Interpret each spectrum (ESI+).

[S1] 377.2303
peak_list = [(137.0597,1000,"C8H9O2+"),(377.2311,659,"precursor"),(360.2172,87),(81.0700,79,"C6H9+"),(95.0856,70,"C7H11+"),(342.2058,57),(93.0698,56,"C7H9+"),(107.0856,54,"C8H11+"),(109.1010,48,"C8H13+"),(315.1948,48,"C20H27O3+ loss of C2H6O2"),(153.0911,45,"C9H13O2+"),(359.2175,44),(133.1010,43),(161.0961,42,"C11H13O+"),(121.1011,42),(119.0855,41,"C9H11+"),(69.0701,40),(135.1168,39),(125.0960,38),(138.0630,35),(105.0698,35),(135.0805,34)]
Annotation: Ion formula C22H33O5+; adduct and structure open. RT 4.5 min.

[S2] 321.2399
peak_list = [(107.0855,1000,"C8H11+"),(304.1901,567),(95.0855,509,"C7H11+"),(163.1117,477,"C11H15O+"),(135.1167,473),(119.0855,413,"C9H11+"),(133.1011,411),(81.0700,344,"C6H9+"),(93.0699,343,"C7H9+"),(137.0597,331,"C8H9O2+"),(121.1011,320),(83.0856,297,"C6H11+"),(109.1012,293,"C8H13+"),(145.1011,271,"C11H13+"),(286.1797,257),(303.2311,252,"C20H31O2+ loss of H2O"),(105.0699,244,"C8H9+"),(69.0702,235,"C5H9+"),(321.2419,234,"precursor"),(161.1324,230,"C12H17+"),(111.0803,222,"C7H11O+"),(91.0542,208,"C7H7+")]
Annotation: Ion formula C20H33O3+; adduct and structure open. RT 4.7 min.

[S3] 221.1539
peak_list = [(161.1325,1000,"C12H17+ loss of C2H4O2"),(221.1536,713,"precursor"),(119.0855,587,"C9H11+"),(203.1431,506,"C14H19O+ loss of H2O"),(185.1325,445,"C14H17+ loss of 2 H2O"),(105.0699,429,"C8H9+"),(93.0699,364,"C7H9+"),(81.0700,302,"C6H9+"),(175.1481,290,"C13H19+ loss of CH2O2"),(79.0544,287,"C6H7+"),(133.1011,287),(95.0855,284,"C7H11+"),(107.0856,278,"C8H11+"),(91.0542,257,"C7H7+"),(121.1011,225),(149.0233,214),(159.1168,184,"C12H15+ loss of C2H6O2"),(55.0547,166,"C4H7+"),(145.1010,162,"C11H13+ loss of C3H8O2"),(161.0963,158,"C11H13O+ loss of C3H8O"),(147.1170,157,"C11H15+ loss of C3H6O2"),(67.0546,155,"C5H7+")]
Annotation: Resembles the [M+H-H2O]+ spectrum of Walleminone (C=C1CC(O)C(O)C(C)C(=O)CC2C1CC2(C)C, m/z 235.1693); the precursor differs by -CH2. 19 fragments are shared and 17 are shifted. Ion formula C14H21O2+. Treat the relationship as a lead only. RT 4.5 min.

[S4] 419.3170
peak_list = [(383.2944,1000,"C26H39O2+ loss of 2 H2O"),(365.2842,556,"C26H37O+ loss of 3 H2O"),(95.0856,498,"C7H11+"),(213.1639,344,"C16H21+"),(109.1012,269,"C8H13+"),(401.3051,268,"C26H41O3+ loss of H2O"),(147.1169,249,"C11H15+"),(121.1011,242),(231.1744,240,"C16H23O+"),(81.0700,238,"C6H9+"),(159.1169,237,"C12H15+"),(107.0855,229,"C8H11+"),(257.1900,212,"C18H25O+"),(113.0962,203,"C7H13O+"),(145.1012,195,"C11H13+"),(130.0651,192),(133.1012,184),(119.0855,175,"C9H11+"),(125.0961,173,"C8H13O+"),(135.1168,165),(187.1480,163,"C14H19+"),(328.2270,162)]
Annotation: Ion formula C26H43O4+; adduct and structure open. RT 4.6 min.

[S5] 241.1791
peak_list = [(241.1789,1000,"precursor"),(141.1273,826,"C9H17O+"),(71.0858,810,"C5H11+"),(181.1586,756),(57.0704,676,"C4H9+"),(81.0700,603,"C6H9+"),(95.0855,358,"C7H11+"),(121.1012,341),(67.0546,338,"C5H7+"),(93.0699,271,"C7H9+"),(123.1168,221,"C9H15+"),(107.0855,220,"C8H11+"),(177.1638,208,"C13H21+ loss of CH2O2 + H2O"),(223.1693,185,"C14H23O2+ loss of H2O"),(187.1481,153,"C14H19+ loss of 3 H2O"),(163.1481,147),(109.1012,136,"C8H13+"),(69.0702,134,"C5H9+"),(135.1168,130),(79.0544,129,"C6H7+"),(199.1116,126),(205.1592,117,"C14H21O+ loss of 2 H2O")]
Annotation: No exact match. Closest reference: 8-hydroxy-8-(3-octyloxiran-2-yl)octanoic acid, CCCCCCCCC1OC1C(O)CCCCCCC(=O)O ([M+H-H2O]+ 297.2424), shifted by -56.0626 (-C4H8). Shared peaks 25, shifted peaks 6. That gives C14H25O3+. Treat the relationship as a lead only. RT 4.6 min.

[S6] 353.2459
peak_list = [(353.2475,1000,"precursor"),(335.2369,366,"C24H31O+ loss of H2O"),(211.1482,219,"C16H19+"),(253.1948,182,"C19H25+"),(93.0699,164,"C7H9+"),(107.0855,162,"C8H11+"),(307.2418,160,"C23H31+ loss of CH2O2"),(95.0856,157,"C7H11+"),(145.1012,155,"C11H13+"),(119.0855,154,"C9H11+"),(299.1998,154,"C20H27O2+ loss of C4H6"),(199.1481,150,"C15H19+"),(197.1325,146,"C15H17+"),(109.1012,142,"C8H13+"),(81.0701,139,"C6H9+"),(243.1380,134,"C16H19O2+"),(147.1168,132,"C11H15+"),(271.2053,124,"C19H27O+ loss of C5H6O"),(159.1170,119,"C12H15+"),(121.1012,107),(133.1012,107),(157.1013,104,"C12H13+")]
Annotation: Ion formula C24H33O2+; adduct and structure open. May be an in-source fragment. RT 4.8 min.

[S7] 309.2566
peak_list = [(309.2569,1000,"precursor"),(145.1011,551,"C11H13+"),(149.1324,206,"C11H17+"),(201.1636,103,"C15H21+"),(215.1794,95,"C16H23+ loss of C7H10"),(147.1167,95,"C11H15+"),(199.1480,94,"C15H19+"),(107.0855,94,"C8H11+"),(227.1795,88,"C17H23+ loss of C6H10"),(95.0855,87,"C7H11+"),(291.1946,85),(81.0700,85,"C6H9+"),(213.1637,83,"C16H21+ loss of C7H12"),(161.1325,74,"C12H17+"),(159.1168,64,"C12H15+"),(93.0699,62,"C7H9+"),(109.1012,59,"C8H13+"),(121.1011,55),(119.0855,48,"C9H11+"),(105.0698,47,"C8H9+"),(273.1845,40),(67.0546,39,"C5H7+")]
Annotation: Ion formula C23H33+; adduct and structure open. May be an in-source fragment. RT 4.7 min.

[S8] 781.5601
peak_list = [(309.2568,1000,"C23H33+"),(373.2736,842,"C24H37O3+"),(355.2631,738,"C24H35O2+"),(145.1011,299,"C11H13+"),(337.2521,250,"C24H33O+"),(391.2842,238,"C24H39O4+"),(149.1325,125,"C11H17+"),(215.1795,86,"C16H23+"),(310.2603,85),(319.2414,80,"C24H31+"),(356.2664,74),(374.2769,71),(199.1479,59,"C15H19+"),(201.1637,59,"C15H21+"),(213.1638,59,"C16H21+"),(245.1533,57,"C16H21O2+"),(147.1167,46,"C11H15+"),(109.1011,46,"C8H13+"),(95.0855,45,"C7H11+"),(227.1791,42,"C17H23+"),(159.1168,41,"C12H15+"),(161.1326,40,"C12H17+")]
Annotation: Ion formula C48H77O8+; adduct and structure open. Likely class: Steroids and steroid derivatives. RT 4.7 min.

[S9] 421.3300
peak_list = [(385.3101,1000,"C26H41O2+ loss of 2 H2O"),(367.2993,983,"C26H39O+ loss of 3 H2O"),(95.0855,683,"C7H11+"),(215.1794,396,"C16H23+"),(349.2888,363,"C26H37+ loss of H8O4"),(81.0700,341,"C6H9+"),(107.0855,296,"C8H11+"),(109.1012,293,"C8H13+"),(147.1168,258,"C11H15+"),(121.1011,250),(145.1011,234,"C11H13+"),(113.0961,233,"C7H13O+"),(114.0913,224),(133.1012,224),(213.1637,217,"C16H21+"),(295.1434,216),(135.1168,209),(241.1951,205),(119.0855,202,"C9H11+"),(93.0699,200,"C7H9+"),(159.1167,200,"C12H15+"),(187.1481,179,"C14H19+")]
Annotation: Ion formula C26H45O4+; adduct and structure open. RT 4.5 min.

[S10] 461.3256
peak_list = [(81.0700,1000,"C6H9+"),(95.0855,803,"C7H11+"),(149.0961,723,"C10H13O+"),(107.0855,536,"C8H11+"),(69.0702,530,"C5H9+"),(133.1010,529),(109.1012,522,"C8H13+"),(93.0699,504,"C7H9+"),(121.1011,449),(67.0545,433,"C5H7+"),(119.0855,419,"C9H11+"),(99.0805,404),(443.3170,379),(145.1012,365,"C11H13+"),(159.1168,347,"C12H15+"),(131.0855,336,"C10H11+"),(105.0699,329,"C8H9+"),(147.1167,325,"C11H15+"),(135.1168,321),(79.0545,307,"C6H7+"),(85.0649,298),(125.0960,297,"C8H13O+")]
Annotation: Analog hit: alisol A 24-acetate | CC(=O)OC(C(O)CC(C)C1=C2CC(O)C3C4(C)CCC(=O)C(C)(C)C4CCC3(C)C2(C)CC1)C(C)(C)O | [M+H-H2O]+ | delta -54.0470 | -C4H6. 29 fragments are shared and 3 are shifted. That gives C28H45O5+. The link is tentative. RT 4.6 min.

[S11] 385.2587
peak_list = [(293.2105,1000,"C18H29O3+ loss of C3H8O3"),(137.0961,895,"C9H13O+"),(95.0856,450,"C7H11+"),(81.0701,433,"C6H9+"),(109.1012,431,"C8H13+"),(275.2002,388,"C18H27O2+"),(367.2508,376),(67.0546,335,"C5H7+"),(93.0699,318,"C7H9+"),(133.1011,298),(57.0704,263,"C4H9+"),(121.1012,256),(85.0649,253,"C5H9O+"),(141.0910,245,"C8H13O2+"),(71.0858,231,"C5H11+"),(95.0492,209,"C6H7O+"),(151.1118,207,"C10H15O+"),(247.2056,204,"C17H27O+"),(107.0855,200,"C8H11+"),(69.0702,198,"C5H9+"),(119.0855,194,"C9H11+"),(131.0855,185,"C10H11+")]
Annotation: Best ion formula, uncertain: C21H37O6+. RT 4.6 min.

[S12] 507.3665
peak_list = [(81.0700,1000,"C6H9+"),(69.0702,976,"C5H9+"),(95.0855,856,"C7H11+"),(139.1117,597,"C9H15O+"),(93.0699,596,"C7H9+"),(99.0804,562,"C6H11O+"),(119.0856,490,"C9H11+"),(67.0546,486,"C5H7+"),(133.1012,459),(109.1011,448,"C8H13+"),(107.0855,443,"C8H11+"),(121.1011,429),(145.1012,424,"C11H13+"),(221.1534,423,"C14H21O2+"),(161.1326,416,"C12H17+"),(105.0699,390,"C8H9+"),(159.1168,367,"C12H15+"),(79.0544,354,"C6H7+"),(85.0649,349,"C5H9O+"),(185.1324,342,"C14H17+"),(147.1168,320,"C11H15+"),(131.0854,318,"C10H11+")]
Annotation: Ion formula C30H51O6+; adduct and structure open. RT 4.7 min.

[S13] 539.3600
peak_list = [(81.0700,1000,"C6H9+"),(95.0856,765,"C7H11+"),(67.0546,543,"C5H7+"),(107.0856,540,"C8H11+"),(93.0699,511,"C7H9+"),(121.1011,499),(109.1012,475,"C8H13+"),(119.0855,474,"C9H11+"),(133.1013,441),(125.0962,427,"C8H13O+"),(69.0702,413,"C5H9+"),(79.0544,386,"C6H7+"),(145.1011,385,"C11H13+"),(85.0649,381,"C5H9O+"),(97.1011,369,"C7H13+"),(131.0855,364,"C10H11+"),(105.0699,355,"C8H9+"),(83.0857,345,"C6H11+"),(99.0804,338,"C6H11O+"),(159.1168,319,"C12H15+"),(135.1167,307),(147.1168,303,"C11H15+")]
Annotation: Ion formula C30H51O8+; adduct and structure open. This ion alone may not settle the call. RT 4.7 min.

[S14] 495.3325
peak_list = [(81.0700,1000,"C6H9+"),(137.0597,618,"C8H9O2+"),(95.0855,551,"C7H11+"),(99.0804,454,"C6H11O+"),(93.0699,366,"C7H9+"),(119.0855,340,"C9H11+"),(109.0648,307,"C7H9O+"),(107.0855,304,"C8H11+"),(133.1012,297),(85.0649,293,"C5H9O+"),(67.0546,269,"C5H7+"),(131.0855,264,"C10H11+"),(145.1011,254,"C11H13+"),(69.0702,252,"C5H9+"),(105.0699,250,"C8H9+"),(159.1169,249,"C12H15+"),(121.1011,249),(219.1381,238,"C14H19O2+"),(161.1326,235,"C12H17+"),(79.0544,231,"C6H7+"),(109.1012,225,"C8H13+"),(135.0805,221,"C9H11O+")]
Annotation: Ion formula C28H47O7+; adduct and structure open. RT 4.6 min.
Structure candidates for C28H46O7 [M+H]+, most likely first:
- Pladienolide A, CCC(O)C(C)C1OC1CC(C)C=CC=C(C)C1OC(=O)CC(O)CCC(C)(O)C(O)C=CC1C, p=10%
- CCC(O)C(C)C1OC1CC(C)C=CC=CC1OC(=O)C(C)C(O)CCC(C)(O)C(O)C=CC1C, p=7%
- CCC(O)C(C)C1OC1CC(C)(O)C=CC=C(C)C1OC(=O)CC(O)CCC(C)(O)CC=CC1C, p=4%
- CCC(O)C(C)C1OC1CC(C)C=CC=C(C)C1OC(=O)CC(O)CCC(C)(O)CCC(=O)C1C, p=3%
- none of these, p=76%

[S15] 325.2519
peak_list = [(325.2523,1000,"precursor"),(147.1168,725,"C11H15+"),(145.1011,306,"C11H13+"),(307.2410,220,"C23H31+ loss of H2O"),(307.1895,109),(95.0855,106,"C7H11+"),(213.1637,102,"C16H21+"),(107.0855,100,"C8H11+"),(161.1324,98,"C12H17+"),(199.1480,97,"C15H19+"),(215.1794,90,"C16H23+"),(109.1012,88,"C8H13+"),(159.1168,88,"C12H15+"),(105.0698,87,"C8H9+"),(165.1274,86,"C11H17O+"),(81.0700,76,"C6H9+"),(119.0855,68,"C9H11+"),(197.1324,67,"C15H17+"),(211.1479,61,"C16H19+"),(133.1010,57),(121.1011,57),(255.2105,56,"C19H27+ loss of C4H6O")]
Annotation: Ion formula C23H33O+; adduct and structure open. RT 4.8 min.

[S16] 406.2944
peak_list = [(371.2580,1000,"C24H35O3+ loss of H2O + NH3"),(325.2521,745,"C23H33O+ loss of CH7NO3"),(147.1167,311,"C11H15+"),(353.2473,216,"C24H33O2+ loss of 2 H2O + NH3"),(389.2684,161,"C24H37O4+ loss of NH3"),(145.1011,105,"C11H13+"),(335.2364,101,"C24H31O+ loss of H9NO3"),(307.2412,92,"C23H31+ loss of CH9NO4"),(372.2616,72),(165.1273,57,"C11H17O+"),(326.2553,53),(161.1324,46,"C12H17+"),(199.1480,45,"C15H19+"),(213.1636,42,"C16H21+"),(211.1479,39),(159.1167,26),(197.1323,26),(243.1376,26),(133.1010,25),(231.1743,22),(107.0853,21),(229.1608,21)]
Annotation: Ion formula C24H40NO4+; adduct and structure open. RT 4.8 min.

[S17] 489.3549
peak_list = [(205.1589,1000,"C14H21O+"),(201.1637,688,"C15H21+"),(189.1639,614,"C14H21+"),(95.0856,536,"C7H11+"),(407.3314,441,"C29H43O+ loss of CH6O4"),(81.0701,434,"C6H9+"),(187.1484,422,"C14H19+"),(107.0856,398,"C8H11+"),(109.1013,360,"C8H13+"),(145.1013,355,"C11H13+"),(121.1012,348),(219.1746,336,"C15H23O+"),(119.0856,335,"C9H11+"),(159.1169,333,"C12H15+"),(133.1013,316),(177.1640,316,"C13H21+"),(147.1170,312,"C11H15+"),(135.1168,273),(175.1483,268,"C13H19+"),(161.1327,249,"C12H17+"),(425.3419,249,"C29H45O2+ loss of CH2O2 + H2O"),(453.3380,229,"C30H45O3+ loss of 2 H2O")]
Annotation: euscaphic acid, CC1CCC2(C(=O)O)CCC3(C)C(=CCC4C5(C)CC(O)C(O)C(C)(C)C5CCC43C)C2C1(C)O or a close isomer (C30H48O5, [M+H]+). Likely class: Prenol lipids. RT 4.5 min.
Structure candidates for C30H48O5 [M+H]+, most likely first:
- euscaphic acid, CC1CCC2(C(=O)O)CCC3(C)C(=CCC4C5(C)CC(O)C(O)C(C)(C)C5CCC43C)C2C1(C)O, p=48%
- arjunic acid, CC1(C)CCC2(C(=O)O)CCC3(C)C(=CCC4C5(C)CC(O)C(O)C(C)(C)C5CCC43C)C2C1O, p=7%
- CC(C(=O)O)C1(O)CCC2C3=CCC4C5(C)CC(O)C(O)C(C)(C)C5CCC4(C)C3(C)CCC21C, p=4%
- CC1(C)CCC2(C(=O)O)CCC3(C)C(=CCC4C5(C)CC(O)C(O)C(C)(C)C5CCC43C)C2(O)C1, p=4%
- none of these, p=37%

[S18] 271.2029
peak_list = [(271.2054,1000,"precursor"),(95.0855,434,"C7H11+"),(253.1958,420,"C19H25+ loss of H2O"),(173.1326,355,"C13H17+ loss of C6H10O"),(109.1012,346,"C8H13+"),(81.0700,346,"C6H9+"),(189.1274,344,"C13H17O+ loss of C6H10"),(159.1170,322,"C12H15+"),(171.1169,314,"C13H15+"),(133.1012,308),(163.1119,302,"C11H15O+"),(197.1326,272,"C15H17+ loss of C4H10O"),(107.0855,263,"C8H11+"),(147.1168,232,"C11H15+"),(211.1480,229,"C16H19+ loss of C3H8O"),(57.0704,229,"C4H9+"),(69.0702,218,"C5H9+"),(155.0855,204,"C12H11+"),(161.1327,197,"C12H17+"),(85.0649,190,"C5H9O+"),(131.0856,181,"C10H11+"),(238.1404,180)]
Annotation: Ion formula C19H27O+; adduct and structure open. RT 4.6 min.

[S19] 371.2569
peak_list = [(325.2521,1000,"C23H33O+ loss of CH2O2"),(147.1167,992,"C11H15+"),(145.1011,387,"C11H13+"),(371.2577,328,"precursor"),(353.2473,208,"C24H33O2+ loss of H2O"),(307.2412,189,"C23H31+ loss of CH2O2 + H2O"),(199.1480,150,"C15H19+"),(165.1274,131,"C11H17O+"),(335.2364,128,"C24H31O+ loss of 2 H2O"),(161.1324,122,"C12H17+"),(211.1481,107,"C16H19+"),(213.1636,107,"C16H21+"),(326.2555,100),(159.1168,97,"C12H15+"),(107.0855,91,"C8H11+"),(197.1323,87,"C15H17+"),(105.0699,84,"C8H9+"),(133.1010,83),(119.0854,81,"C9H11+"),(95.0855,61,"C7H11+"),(243.1379,58,"C16H19O2+"),(81.0700,55,"C6H9+")]
Annotation: Ion formula C24H35O3+; adduct and structure open. RT 4.8 min.

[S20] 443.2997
peak_list = [(109.1012,1000,"C8H13+"),(389.2686,538,"C24H37O4+ loss of 3 H2O"),(371.2579,516,"C24H35O3+ loss of H8O4"),(95.0855,498,"C7H11+"),(81.0700,448,"C6H9+"),(407.2806,386,"C24H39O5+ loss of 2 H2O"),(353.2471,348,"C24H33O2+ loss of H10O5"),(121.1011,321),(107.0855,303,"C8H11+"),(93.0699,301,"C7H9+"),(133.1012,279),(67.0546,262,"C5H7+"),(127.1117,251,"C8H15O+"),(161.1325,245,"C12H17+"),(135.1167,234),(119.0855,230,"C9H11+"),(159.1169,230,"C12H15+"),(145.1013,226,"C11H13+"),(69.0702,219,"C5H9+"),(131.0854,213,"C10H11+"),(219.1383,208,"C14H19O2+"),(219.1743,204,"C15H23O+")]
Annotation: C24H43O7+ fits the precursor and fragments; [M+H]+ of C24H42O7. Structure not assigned. RT 4.8 min.

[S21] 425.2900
peak_list = [(81.0700,1000,"C6H9+"),(99.0804,788,"C6H11O+"),(95.0855,599,"C7H11+"),(133.1012,420),(109.1012,412,"C8H13+"),(107.0855,409,"C8H11+"),(93.0699,407,"C7H9+"),(121.1011,375),(119.0856,372,"C9H11+"),(135.1168,325),(147.1168,299,"C11H15+"),(285.2421,297,"C17H33O3+"),(159.1167,295,"C12H15+"),(145.1012,295,"C11H13+"),(105.0699,294,"C8H9+"),(69.0702,292,"C5H9+"),(67.0546,279,"C5H7+"),(79.0545,270,"C6H7+"),(161.1325,270,"C12H17+"),(85.0649,257,"C5H9O+"),(149.0960,238,"C10H13O+"),(389.2704,228,"C24H37O4+ loss of 2 H2O")]
Annotation: Ion C24H41O6+, likely [M+H]+ of C24H40O6; structure open. RT 4.7 min.
Structure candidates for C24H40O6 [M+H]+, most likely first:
- muqubilone, CC(=O)CCCC(C)(C)C(=O)CCC(C)=CCCC1(C)CCC(C(C)C(=O)O)OO1, p=23%
- CCC1C(CCCCCCC2(C)CC(C)(CC(=O)O)OO2)C2C(O)C(O)C=C(C)C12, p=4%
- none of these, p=73%

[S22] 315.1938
peak_list = [(269.1897,1000,"C19H25O+ loss of CH2O2"),(95.0855,461,"C7H11+"),(81.0700,414,"C6H9+"),(279.2314,391),(213.1274,331,"C15H17O+"),(315.1951,315,"precursor"),(67.0546,266,"C5H7+"),(109.1012,214,"C8H13+"),(121.1012,210),(71.0858,149,"C5H11+"),(107.0855,146,"C8H11+"),(297.1842,139,"C20H25O2+ loss of H2O"),(123.1168,136,"C9H15+"),(99.0804,130,"C6H11O+"),(93.0699,122,"C7H9+"),(187.1118,116,"C13H15O+"),(147.1168,105,"C11H15+"),(69.0702,97,"C5H9+"),(149.0961,95,"C10H13O+"),(83.0856,94,"C6H11+"),(270.1930,92),(227.1430,88,"C16H19O+ loss of C4H8O2")]
Annotation: Level 4: C20H27O3+. RT 4.7 min.

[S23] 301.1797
peak_list = [(255.1742,1000,"C18H23O+ loss of CH2O2"),(283.1703,371,"C19H23O2+ loss of H2O"),(95.0855,323,"C7H11+"),(301.1801,314,"precursor"),(109.1012,307,"C8H13+"),(145.1011,305,"C11H13+"),(213.1273,279,"C15H17O+ loss of C4H8O2"),(189.0909,242,"C12H13O2+"),(81.0700,215,"C6H9+"),(161.0960,214,"C11H13O+"),(227.1792,206,"C17H23+ loss of C2H2O3"),(119.0855,197,"C9H11+"),(131.0854,193,"C10H11+"),(107.0855,192,"C8H11+"),(257.1897,190,"C18H25O+ loss of CO2"),(146.1046,176),(93.0699,172,"C7H9+"),(171.1168,161,"C13H15+"),(169.1039,159),(121.1012,158),(133.1012,158),(149.0962,154,"C10H13O+")]
Annotation: Ion formula C19H25O3+; adduct and structure open. RT 4.7 min.

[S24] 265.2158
peak_list = [(81.0700,1000,"C6H9+"),(67.0546,873,"C5H7+"),(265.2159,778,"precursor"),(95.0855,685,"C7H11+"),(123.1168,494,"C9H15+"),(109.1012,416,"C8H13+"),(93.0700,170,"C7H9+"),(121.1012,154),(107.0855,153,"C8H11+"),(173.1326,144),(69.0702,125,"C5H9+"),(131.0854,119,"C10H11+"),(149.1326,116,"C11H17+"),(135.1167,114),(247.1690,112),(137.1325,110,"C10H17+"),(149.0962,100,"C10H13O+"),(79.0543,90,"C6H7+"),(133.1011,89),(159.1169,84),(83.0857,81,"C6H11+"),(147.1169,80,"C11H15+")]
Annotation: Ion formula C17H29O2+; adduct and structure open. RT 4.6 min.

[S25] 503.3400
peak_list = [(81.0700,1000,"C6H9+"),(95.0855,937,"C7H11+"),(109.1013,673,"C8H13+"),(107.0856,613,"C8H11+"),(67.0546,568,"C5H7+"),(135.1167,558),(93.0699,519,"C7H9+"),(145.1010,513,"C11H13+"),(99.0805,510,"C6H11O+"),(133.1011,503),(83.0857,501,"C6H11+"),(69.0702,490,"C5H9+"),(121.1011,488),(119.0855,466,"C9H11+"),(503.3389,447,"precursor"),(131.0854,437,"C10H11+"),(159.1168,433,"C12H15+"),(219.1380,408,"C14H19O2+"),(105.0699,401,"C8H9+"),(467.3168,401,"C30H43O4+ loss of 2 H2O"),(79.0545,396,"C6H7+"),(125.0961,388,"C8H13O+")]
Annotation: Ion formula C30H47O6+; adduct and structure open. RT 4.6 min.

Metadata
Source: Homo sapiens
Instrument: Q Exactive
Study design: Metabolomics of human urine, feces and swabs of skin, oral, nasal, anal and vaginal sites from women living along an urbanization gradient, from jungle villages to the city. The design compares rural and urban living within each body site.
Material: feces
Method: C18 positive ESI, Q Exactive
Clinical group: healthy
Extract: ethanol-water (9:1)
Title: Amerindians UrbanizationGradient
Tags: feces, urine, skin, urban
Accession: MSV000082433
